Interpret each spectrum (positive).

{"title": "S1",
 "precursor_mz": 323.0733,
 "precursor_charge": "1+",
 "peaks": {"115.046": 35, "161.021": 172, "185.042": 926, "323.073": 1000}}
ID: The ion is C13H16NaO8+. Confidence 0.90. RT = 0.8 min.
Ranked candidates for C13H16O8 [M+Na]+: Benzoic acid + 1O, O-Hex, O=C(O)c1ccccc1OC1OC(CO)C(O)C(O)C1O, p=0.08; 1-(4-Hydroxybenzoyl)glucose, O=C(OC1OC(CO)C(O)C(O)C1O)c1ccc(O)cc1, p=0.06; O=C(O)c1cccc(OC2OC(CO)C(O)C(O)C2O)c1, p=0.05; glucosyl salicylate, O=C(OC1OC(CO)C(O)C(O)C1O)c1ccccc1O, p=0.03; none of these, p=0.78
Annotated peaks: 161.021 C7H6NaO3+ (loss of C6H10O5); 185.042 C6H10NaO5+ (loss of C7H6O3); 323.073 C13H16NaO8+ precursor

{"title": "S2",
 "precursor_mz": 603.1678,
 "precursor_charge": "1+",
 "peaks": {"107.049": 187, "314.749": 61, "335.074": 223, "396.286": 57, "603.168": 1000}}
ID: Likely formula C27H32O14 ([M+Na]+, ion C27H32NaO14+). Confidence 0.97. RT = 1.4 min.
Annotated peaks: 107.049 C7H7O+; 335.074 C14H16NaO8+; 603.168 C27H32NaO14+ precursor

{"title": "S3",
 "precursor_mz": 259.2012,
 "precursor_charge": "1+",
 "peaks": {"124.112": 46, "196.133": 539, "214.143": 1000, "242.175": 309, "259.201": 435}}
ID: The ion is C13H27N2O3+. Confidence 0.99. RT = 1.9 min.
Annotated peaks: 124.112 C8H14N+ (loss of C5H13NO3); 196.133 C11H18NO2+ (loss of C2H9NO); 214.143 C11H20NO3+ (loss of C2H7N); 242.175 C13H24NO3+ (loss of NH3); 259.201 C13H27N2O3+ precursor

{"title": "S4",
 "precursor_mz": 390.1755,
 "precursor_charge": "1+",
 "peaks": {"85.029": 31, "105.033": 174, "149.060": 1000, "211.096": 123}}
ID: Likely formula C17H24O9 ([M+NH4]+, ion C17H28NO9+). Confidence 1.00. RT = 2.5 min.
Ranked candidates for C17H24O9 [M+NH4]+: O=C(OCCOCCOC1OC(CO)C(O)C(O)C1O)c1ccccc1 (in silico), p=0.22; none of these, p=0.78
Annotated peaks: 105.033 C7H5O+; 149.060 C9H9O2+; 211.096 C11H15O4+ (loss of C6H13NO5)

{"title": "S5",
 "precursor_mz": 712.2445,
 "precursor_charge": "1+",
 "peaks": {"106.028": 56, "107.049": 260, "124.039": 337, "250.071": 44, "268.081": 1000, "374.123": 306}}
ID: The ion is best explained as C32H42NO17+. RT = 2.6 min.
Annotated peaks: 107.049 C7H7O+; 250.071 C12H12NO5+; 268.081 C12H14NO6+; 374.123 C19H20NO7+

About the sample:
Species: Cucumis melo
Acquired on: Q Exactive
Genotype: FZB42 bmyA mutant
Material: root, middle section
Time: 5 days
Treatment: Bacillus velezensis FZB42
Title: bacterized roots
Repository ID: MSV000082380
